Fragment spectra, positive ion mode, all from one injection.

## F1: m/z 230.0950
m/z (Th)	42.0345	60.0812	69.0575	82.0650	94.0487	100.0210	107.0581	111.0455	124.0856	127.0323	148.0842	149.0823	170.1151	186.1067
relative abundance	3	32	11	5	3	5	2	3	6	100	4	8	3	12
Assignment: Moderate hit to Ergothioneine, C[N+](C)(C)C(Cc1c[nH]c(=S)[nH]1)C(=O)O; C9H16N3O2S as [M]+. The formula is firmer than the structure. Belongs to Organic acids and derivatives / Carboxylic acids and derivatives. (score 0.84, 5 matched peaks).
Annotated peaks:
60.0812 C3H10N+
100.0210 C4H6NS+
127.0323 C5H7N2S+
186.1067 C8H16N3S+ (loss of CO2)

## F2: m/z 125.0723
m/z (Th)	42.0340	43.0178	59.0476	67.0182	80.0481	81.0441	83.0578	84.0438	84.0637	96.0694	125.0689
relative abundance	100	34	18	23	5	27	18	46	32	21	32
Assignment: Ion formula C6H9N2O+; adduct and structure open. Estimated probability 0.91.
Annotated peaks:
42.0340 C2H4N+ (loss of C4H5NO)
43.0178 C2H3O+ (loss of C4H6N2)
67.0182 C4H3O+ (loss of C2H6N2)
81.0441 C4H5N2+ (loss of C2H4O)
84.0438 C4H6NO+ (loss of C2H3N)

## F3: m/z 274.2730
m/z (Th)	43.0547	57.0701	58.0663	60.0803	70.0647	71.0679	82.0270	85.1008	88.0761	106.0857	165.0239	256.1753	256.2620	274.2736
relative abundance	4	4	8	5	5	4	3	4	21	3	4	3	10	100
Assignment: Ion formula C16H36NO2+; adduct and structure open. Estimated probability 1.00.
Ranked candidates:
Palmitic acid, CCCCCCCCCCCCCCCC(=O)O as [M+NH4]+ 0.30
Lauryldiethanolamine, CCCCCCCCCCCCN(CCO)CCO as [M+H]+ 0.30
something else 0.40
Annotated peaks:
43.0547 C3H7+
57.0701 C4H9+
60.0803 C3H10N+
70.0647 C4H8N+
85.1008 C6H13+
88.0761 C4H10NO+
106.0857 C4H12NO2+
256.2620 C16H34NO+ (loss of H2O)
274.2736 C16H36NO2+ precursor

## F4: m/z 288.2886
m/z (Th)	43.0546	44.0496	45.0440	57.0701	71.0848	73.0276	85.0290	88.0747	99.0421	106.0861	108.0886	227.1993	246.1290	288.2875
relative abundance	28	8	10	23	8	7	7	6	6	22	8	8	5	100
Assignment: Ion formula C17H38NO2+; adduct and structure open. Estimated probability 0.98.
Annotated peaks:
43.0546 C3H7+
57.0701 C4H9+
71.0848 C5H11+
73.0276 C3H5O2+
288.2875 C17H38NO2+ precursor

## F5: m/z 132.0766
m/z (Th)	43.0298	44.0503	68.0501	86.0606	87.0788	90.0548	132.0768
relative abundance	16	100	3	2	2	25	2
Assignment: Level 2: Creatine | C4H9N3O2 | [M+H]+ | CN(CC(=O)O)C(=N)N. Class: Carboxylic acids and derivatives.
Annotated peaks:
44.0503 C2H6N+ (loss of C2H4N2O2)
90.0548 C3H8NO2+ (loss of CH2N2)
132.0768 C4H10N3O2+ precursor

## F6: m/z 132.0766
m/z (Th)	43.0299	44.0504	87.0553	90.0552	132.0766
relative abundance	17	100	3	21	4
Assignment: Creatine, CN(CC(=O)O)C(=N)N; C4H9N3O2, [M+H]+. No standard was run. Likely class: Carboxylic acids and derivatives. Estimated probability 0.91.
Ranked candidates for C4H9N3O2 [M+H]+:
Creatine, CN(CC(=O)O)C(=N)N 0.91
something else 0.09
Annotated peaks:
44.0504 C2H6N+ (loss of C2H4N2O2)
90.0552 C3H8NO2+ (loss of CH2N2)
132.0766 C4H10N3O2+ precursor

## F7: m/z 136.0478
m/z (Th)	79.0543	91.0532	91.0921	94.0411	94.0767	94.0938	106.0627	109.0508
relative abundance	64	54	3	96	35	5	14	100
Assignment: Not annotated.

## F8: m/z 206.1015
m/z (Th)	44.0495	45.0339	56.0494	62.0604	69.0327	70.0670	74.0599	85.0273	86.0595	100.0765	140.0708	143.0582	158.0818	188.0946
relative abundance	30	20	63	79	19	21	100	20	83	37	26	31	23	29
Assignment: Ion formula C8H16NO5+; adduct and structure open. Estimated probability 1.00.
Annotated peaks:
44.0495 C2H6N+
45.0339 C2H5O+
56.0494 C3H6N+
62.0604 C2H8NO+
69.0327 C4H5O+
74.0599 C3H8NO+
85.0273 C4H5O2+
86.0595 C4H8NO+
100.0765 C5H10NO+
140.0708 C7H10NO2+ (loss of CH6O3)
158.0818 C7H12NO3+ (loss of CH4O2)

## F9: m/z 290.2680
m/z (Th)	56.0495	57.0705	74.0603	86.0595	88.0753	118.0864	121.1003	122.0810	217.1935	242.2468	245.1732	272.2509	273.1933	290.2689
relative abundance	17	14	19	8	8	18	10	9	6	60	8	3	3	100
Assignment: Ion formula C16H36NO3+; adduct and structure open. Likely class: Organonitrogen compounds. Estimated probability 0.99.
Ranked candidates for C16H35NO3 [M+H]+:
N,N-bis(2-hydroxyethyl)dodecan-1-amine oxide, CCCCCCCCCCCC[N+]([O-])(CCO)CCO 0.52
something else 0.48
Annotated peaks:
56.0495 C3H6N+
57.0705 C4H9+
74.0603 C3H8NO+
86.0595 C4H8NO+
88.0753 C4H10NO+
118.0864 C5H12NO2+
121.1003 C9H13+
122.0810 C4H12NO3+
242.2468 C15H32NO+ (loss of CH4O2)
290.2689 C16H36NO3+ precursor

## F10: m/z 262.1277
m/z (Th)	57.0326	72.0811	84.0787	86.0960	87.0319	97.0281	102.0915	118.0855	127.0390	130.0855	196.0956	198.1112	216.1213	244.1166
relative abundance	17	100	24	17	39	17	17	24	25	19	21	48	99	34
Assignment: Ion formula C11H20NO6+; adduct and structure open. Likely class: Carboxylic acids and derivatives. Estimated probability 1.00.
Ranked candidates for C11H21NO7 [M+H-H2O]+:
N-(1-Deoxy-1-fructosyl)valine, CC(C)C(NCC1(O)OC(CO)C(O)C1O)C(=O)O 0.15
CC(C)C(NCC(=O)C(O)C(O)C(O)CO)C(=O)O 0.10
N-(1-deoxy-fructopyranos-1-yl)-valine betaine, CC(C)C(NCC1(O)OCC(O)C(O)C1O)C(=O)O 0.04
something else 0.71
Annotated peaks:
57.0326 C3H5O+
72.0811 C4H10N+
86.0960 C5H12N+
97.0281 C5H5O2+
102.0915 C5H12NO+
118.0855 C5H12NO2+
127.0390 C6H7O3+
130.0855 C6H12NO2+
196.0956 C10H14NO3+ (loss of CH6O3)
198.1112 C10H16NO3+ (loss of CH2O2 + H2O)
244.1166 C11H18NO5+ (loss of H2O)

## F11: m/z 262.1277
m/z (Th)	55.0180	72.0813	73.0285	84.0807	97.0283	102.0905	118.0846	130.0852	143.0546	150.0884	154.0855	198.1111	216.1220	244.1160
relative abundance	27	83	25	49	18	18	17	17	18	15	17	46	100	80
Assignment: Ion formula C11H20NO6+; adduct and structure open. Likely class: Carboxylic acids and derivatives. Estimated probability 1.00.
Ranked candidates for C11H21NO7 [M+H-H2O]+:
N-(1-Deoxy-1-fructosyl)valine, CC(C)C(NCC1(O)OC(CO)C(O)C1O)C(=O)O 0.15
CC(C)C(NCC(=O)C(O)C(O)C(O)CO)C(=O)O 0.10
N-(1-deoxy-fructopyranos-1-yl)-valine betaine, CC(C)C(NCC1(O)OCC(O)C(O)C1O)C(=O)O 0.04
something else 0.71
Annotated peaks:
55.0180 C3H3O+
72.0813 C4H10N+
73.0285 C3H5O2+
84.0807 C5H10N+
97.0283 C5H5O2+
102.0905 C5H12NO+
130.0852 C6H12NO2+
154.0855 C8H12NO2+
198.1111 C10H16NO3+ (loss of CH2O2 + H2O)
216.1220 C10H18NO4+ (loss of CH2O2)

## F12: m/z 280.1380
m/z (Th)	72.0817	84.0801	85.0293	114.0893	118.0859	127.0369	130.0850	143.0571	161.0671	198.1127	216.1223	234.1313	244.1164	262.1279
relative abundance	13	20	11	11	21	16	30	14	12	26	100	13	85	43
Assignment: Level 3: related to the [M+H]+ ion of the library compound, CC(C)(C)C(N)C(=O)OCC(=O)C(O)C(O)C(O)CO, with -CH2 (-14.0157 Da). Likely C11H21NO7, observed as [M+H]+. Treat the relationship as a lead only.
Annotated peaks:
84.0801 C5H10N+
85.0293 C4H5O2+
118.0859 C5H12NO2+
198.1127 C10H16NO3+ (loss of CH6O4)
216.1223 C10H18NO4+ (loss of CH2O2 + H2O)
244.1164 C11H18NO5+ (loss of 2 H2O)
262.1279 C11H20NO6+ (loss of H2O)

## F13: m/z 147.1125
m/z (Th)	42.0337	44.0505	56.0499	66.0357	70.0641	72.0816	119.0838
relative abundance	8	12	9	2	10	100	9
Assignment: Ion formula C6H15N2O2+; adduct and structure open. Likely class: Carboxylic acids and derivatives. Estimated probability 1.00.
Annotated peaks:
42.0337 C2H4N+
56.0499 C3H6N+ (loss of C3H9NO2)
70.0641 C4H8N+ (loss of C2H7NO2)
72.0816 C4H10N+ (loss of C2H5NO2)

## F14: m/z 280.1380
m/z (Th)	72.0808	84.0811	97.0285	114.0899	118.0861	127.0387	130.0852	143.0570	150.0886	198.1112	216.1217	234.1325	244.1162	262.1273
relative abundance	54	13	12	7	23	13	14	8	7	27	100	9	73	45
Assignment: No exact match. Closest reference: a known compound, CC(C)(C)C(N)C(=O)OCC(=O)C(O)C(O)C(O)CO ([M+H]+ 294.1547), shifted by -14.0157 (-CH2). So [M+H]+ of C11H21NO7. Most simply one CH2 fewer (demethylated form or lower homolog), position undetermined. The formula is firmer than the structure.
Annotated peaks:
72.0808 C4H10N+
84.0811 C5H10N+
97.0285 C5H5O2+
118.0861 C5H12NO2+
130.0852 C6H12NO2+
198.1112 C10H16NO3+ (loss of CH6O4)
216.1217 C10H18NO4+ (loss of CH2O2 + H2O)
234.1325 C10H20NO5+ (loss of CH2O2)
244.1162 C11H18NO5+ (loss of 2 H2O)
262.1273 C11H20NO6+ (loss of H2O)

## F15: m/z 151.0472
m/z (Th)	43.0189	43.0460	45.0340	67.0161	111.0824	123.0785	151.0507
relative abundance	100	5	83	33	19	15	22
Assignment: No annotation.

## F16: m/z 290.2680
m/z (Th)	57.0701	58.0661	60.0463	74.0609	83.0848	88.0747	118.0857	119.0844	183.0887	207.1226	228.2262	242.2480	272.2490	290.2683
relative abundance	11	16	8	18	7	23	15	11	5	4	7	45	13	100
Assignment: Ion formula C16H36NO3+; adduct and structure open. Likely class: Organonitrogen compounds. Estimated probability 0.99.
Ranked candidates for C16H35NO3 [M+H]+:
N,N-bis(2-hydroxyethyl)dodecan-1-amine oxide, CCCCCCCCCCCC[N+]([O-])(CCO)CCO 0.52
something else 0.48
Annotated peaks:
57.0701 C4H9+
58.0661 C3H8N+
74.0609 C3H8NO+
83.0848 C6H11+
88.0747 C4H10NO+
118.0857 C5H12NO2+
119.0844 C9H11+
242.2480 C15H32NO+ (loss of CH4O2)
290.2683 C16H36NO3+ precursor

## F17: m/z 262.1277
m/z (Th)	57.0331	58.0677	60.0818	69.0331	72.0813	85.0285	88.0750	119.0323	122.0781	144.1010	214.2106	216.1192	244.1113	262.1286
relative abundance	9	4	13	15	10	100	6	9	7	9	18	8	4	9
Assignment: CAR 4:1;O2, C11H19NO6, [M+H]+; acylcarnitine by its class-specific fragments.
Annotated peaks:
57.0331 C3H5O+
69.0331 C4H5O+
72.0813 C4H10N+
85.0285 C4H5O2+
88.0750 C4H10NO+
144.1010 C7H14NO2+
262.1286 C11H20NO6+ precursor

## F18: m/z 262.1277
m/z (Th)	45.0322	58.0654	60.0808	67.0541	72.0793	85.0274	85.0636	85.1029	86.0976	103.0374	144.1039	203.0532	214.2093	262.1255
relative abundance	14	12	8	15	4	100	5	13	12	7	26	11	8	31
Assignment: [M+H]+ of CAR 4:1;O2, C11H19NO6 (rule-based lipid annotation).
Annotated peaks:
58.0654 C3H8N+
60.0808 C3H10N+
67.0541 C5H7+
85.0274 C4H5O2+
262.1255 C11H20NO6+ precursor

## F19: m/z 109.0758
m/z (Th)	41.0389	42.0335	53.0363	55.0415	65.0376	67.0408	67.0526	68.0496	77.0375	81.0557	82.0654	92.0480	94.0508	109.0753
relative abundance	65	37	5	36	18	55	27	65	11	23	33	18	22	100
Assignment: Ion formula C6H9N2+; adduct and structure open. Estimated probability 1.00.
Annotated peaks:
41.0389 C3H5+ (loss of C3H4N2)
42.0335 C2H4N+ (loss of C4H5N)
65.0376 C5H5+ (loss of CH4N2)
68.0496 C4H6N+ (loss of C2H3N)
82.0654 C5H8N+ (loss of HCN)
109.0753 C6H9N2+ precursor

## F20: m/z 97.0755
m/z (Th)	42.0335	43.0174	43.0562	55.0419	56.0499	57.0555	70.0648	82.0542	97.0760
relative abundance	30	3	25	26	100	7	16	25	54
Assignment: Ion formula C5H9N2+; adduct and structure open. Likely class: Azoles. Estimated probability 1.00.
Annotated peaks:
42.0335 C2H4N+ (loss of C3H5N)
56.0499 C3H6N+ (loss of C2H3N)
70.0648 C4H8N+ (loss of HCN)
97.0760 C5H9N2+ precursor

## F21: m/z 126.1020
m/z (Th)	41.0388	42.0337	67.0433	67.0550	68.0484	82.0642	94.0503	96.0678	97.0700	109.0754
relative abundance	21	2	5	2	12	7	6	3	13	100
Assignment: C6H12N3+; most likely C6H11N3 as [M+H]+. No structure assigned. Likely class: Organonitrogen compounds. Estimated probability 0.96.
Annotated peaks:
41.0388 C3H5+ (loss of C3H7N3)
68.0484 C4H6N+ (loss of C2H6N2)
82.0642 C5H8N+ (loss of CH4N2)
109.0754 C6H9N2+ (loss of NH3)

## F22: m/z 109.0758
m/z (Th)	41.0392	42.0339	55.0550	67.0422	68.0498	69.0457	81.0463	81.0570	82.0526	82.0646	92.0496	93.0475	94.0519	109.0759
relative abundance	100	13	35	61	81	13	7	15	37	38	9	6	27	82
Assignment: Ion formula C6H9N2+; adduct and structure open. Estimated probability 1.00. Co-elutes with F21, which gives this ion as a fragment: possibly formed in the source.
Annotated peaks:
41.0392 C3H5+ (loss of C3H4N2)
42.0339 C2H4N+ (loss of C4H5N)
55.0550 C4H7+ (loss of C2H2N2)
68.0498 C4H6N+ (loss of C2H3N)
82.0646 C5H8N+ (loss of HCN)
92.0496 C6H6N+ (loss of NH3)
94.0519 C5H6N2+•
109.0759 C6H9N2+ precursor

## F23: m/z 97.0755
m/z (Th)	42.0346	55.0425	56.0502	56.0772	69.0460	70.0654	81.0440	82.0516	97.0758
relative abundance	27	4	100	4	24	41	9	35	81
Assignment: Ion formula C5H9N2+; adduct and structure open. Estimated probability 1.00.
Annotated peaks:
42.0346 C2H4N+ (loss of C3H5N)
56.0502 C3H6N+ (loss of C2H3N)
70.0654 C4H8N+ (loss of HCN)
81.0440 C4H5N2+ (loss of CH4)
97.0758 C5H9N2+ precursor

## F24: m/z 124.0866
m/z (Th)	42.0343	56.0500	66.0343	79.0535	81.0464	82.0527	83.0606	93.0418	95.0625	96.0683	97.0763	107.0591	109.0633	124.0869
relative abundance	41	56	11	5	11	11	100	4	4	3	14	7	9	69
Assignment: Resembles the [M+H]+ spectrum of 2,3,5-Trimethylpyrazine (Cc1cnc(C)c(C)n1, m/z 123.0917); the precursor differs by +N -CH. So [M+H]+ of C6H9N3. The scaffold is a hypothesis. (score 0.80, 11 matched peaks).
Annotated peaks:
42.0343 C2H4N+ (loss of C4H6N2)
56.0500 C3H6N+ (loss of C3H4N2)
66.0343 C4H4N+ (loss of C2H6N2)
83.0606 C4H7N2+ (loss of C2H3N)
97.0763 C5H9N2+ (loss of HCN)
124.0869 C6H10N3+ precursor

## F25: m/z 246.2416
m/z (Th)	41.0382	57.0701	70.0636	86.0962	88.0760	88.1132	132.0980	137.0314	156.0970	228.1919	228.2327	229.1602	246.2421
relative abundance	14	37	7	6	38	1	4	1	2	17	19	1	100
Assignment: Ion formula C14H32NO2+; adduct and structure open. Estimated probability 1.00.
Annotated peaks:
41.0382 C3H5+
57.0701 C4H9+
228.2327 C14H30NO+ (loss of H2O)
246.2421 C14H32NO2+ precursor

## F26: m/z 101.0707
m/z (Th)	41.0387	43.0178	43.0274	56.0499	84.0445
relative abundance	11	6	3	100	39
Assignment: Ion formula C4H9N2O+; adduct and structure open. Estimated probability 1.00.
Annotated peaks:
41.0387 C3H5+ (loss of CH4N2O)
43.0178 C2H3O+ (loss of C2H6N2)
56.0499 C3H6N+ (loss of CH3NO)
84.0445 C4H6NO+ (loss of NH3)

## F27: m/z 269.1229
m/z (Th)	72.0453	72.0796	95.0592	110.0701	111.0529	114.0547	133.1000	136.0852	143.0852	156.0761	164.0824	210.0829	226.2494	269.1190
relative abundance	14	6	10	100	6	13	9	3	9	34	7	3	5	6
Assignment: [M+H]+ of N-Acetyl-L-carnosine (C11H16N4O4); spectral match. CC(=O)NCCC(=O)NC(Cc1cnc[nH]1)C(=O)O. Belongs to Organic acids and derivatives > Peptidomimetics. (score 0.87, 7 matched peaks).
Annotated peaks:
72.0453 C3H6NO+
110.0701 C5H8N3+ histidine immonium
114.0547 C5H8NO2+ (*C(=O)CCNC(C)=O)
156.0761 C6H10N3O2+ (*NC(Cc1cnc[nH]1)C(=O)O)
164.0824 C8H10N3O+

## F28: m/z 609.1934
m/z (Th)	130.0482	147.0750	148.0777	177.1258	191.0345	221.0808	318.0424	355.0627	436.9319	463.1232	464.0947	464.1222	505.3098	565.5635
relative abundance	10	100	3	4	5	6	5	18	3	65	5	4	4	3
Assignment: No annotation.

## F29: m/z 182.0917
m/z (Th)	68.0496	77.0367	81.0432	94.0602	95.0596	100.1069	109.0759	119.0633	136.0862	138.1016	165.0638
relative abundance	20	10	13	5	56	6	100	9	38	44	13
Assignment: C8H12N3O2+; most likely C8H11N3O2 as [M+H]+. No structure assigned. Likely class: Carboxylic acids and derivatives. Estimated probability 0.96.
Ranked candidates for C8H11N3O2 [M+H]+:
CC1NC(C(=O)O)Cc2[nH]cnc21 0.36
CC1(C(=O)O)Cc2nc[nH]c2CN1 0.10
CC1(C(=O)O)NCCc2[nH]cnc21 0.04
Cn1cnc2c1CC(C(=O)O)NC2 0.03
something else 0.47
Annotated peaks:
68.0496 C4H6N+
95.0596 C5H7N2+ (loss of C3H5NO2)
109.0759 C6H9N2+ (loss of C2H3NO2)
136.0862 C7H10N3+ (loss of CH2O2)
138.1016 C7H12N3+ (loss of CO2)

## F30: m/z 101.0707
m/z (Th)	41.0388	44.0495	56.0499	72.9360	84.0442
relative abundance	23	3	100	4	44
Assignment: Ion formula C4H9N2O+; adduct and structure open. Estimated probability 1.00.
Annotated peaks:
41.0388 C3H5+ (loss of CH4N2O)
56.0499 C3H6N+ (loss of CH3NO)
84.0442 C4H6NO+ (loss of NH3)

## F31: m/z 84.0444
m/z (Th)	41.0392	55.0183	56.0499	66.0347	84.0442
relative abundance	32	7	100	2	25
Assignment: C4H6NO+; most likely C4H5NO as [M+H]+. No structure assigned. Estimated probability 0.91.
Annotated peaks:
41.0392 C3H5+ (loss of HNCO)
55.0183 C3H3O+ (loss of CH3N)
56.0499 C3H6N+ (loss of CO)
84.0442 C4H6NO+ precursor

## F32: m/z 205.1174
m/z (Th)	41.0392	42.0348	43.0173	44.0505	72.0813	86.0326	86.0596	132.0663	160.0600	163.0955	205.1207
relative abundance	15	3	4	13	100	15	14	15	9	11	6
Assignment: C8H17N2O4+; most likely C8H16N2O4 as [M+H]+. No structure assigned. Likely class: Carboxylic acids and derivatives. Estimated probability 0.92.
Ranked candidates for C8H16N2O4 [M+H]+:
2-[carboxymethyl-[2-(dimethylamino)ethyl]amino]acetic acid, CN(C)CCN(CC(=O)O)CC(=O)O 0.10
something else 0.90
Annotated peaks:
41.0392 C3H5+
72.0813 C4H10N+
86.0596 C4H8NO+
132.0663 C5H10NO3+ (loss of C3H7NO)
160.0600 C6H10NO4+ (loss of C2H7N)
163.0955 C7H15O4+ (loss of CH2N2)

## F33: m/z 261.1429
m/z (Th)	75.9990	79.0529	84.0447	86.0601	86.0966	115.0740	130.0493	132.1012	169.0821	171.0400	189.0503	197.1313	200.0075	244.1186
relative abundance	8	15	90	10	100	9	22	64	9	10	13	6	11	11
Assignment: Formula C11H20N2O5, ion [M+H]+. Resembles gamma-Glutamylleucine (CC(C)CC(NC(=O)CCC(N)C(=O)O)C(=O)O) but not peak for peak; possibly an isomer. (Organic acids and derivatives / Carboxylic acids and derivatives). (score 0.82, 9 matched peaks).
Annotated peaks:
84.0447 C4H6NO+
86.0601 C4H8NO+
86.0966 C5H12N+
130.0493 C5H8NO3+
132.1012 C6H14NO2+
169.0821 C4H13N2O5+ (loss of C7H8)
244.1186 C11H18NO5+ (loss of NH3)

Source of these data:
Species: Homo sapiens
MS platform: 6545 Q-TOF LC/MS
Title: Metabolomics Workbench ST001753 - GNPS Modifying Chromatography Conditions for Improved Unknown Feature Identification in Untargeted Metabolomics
Keywords: GNPS
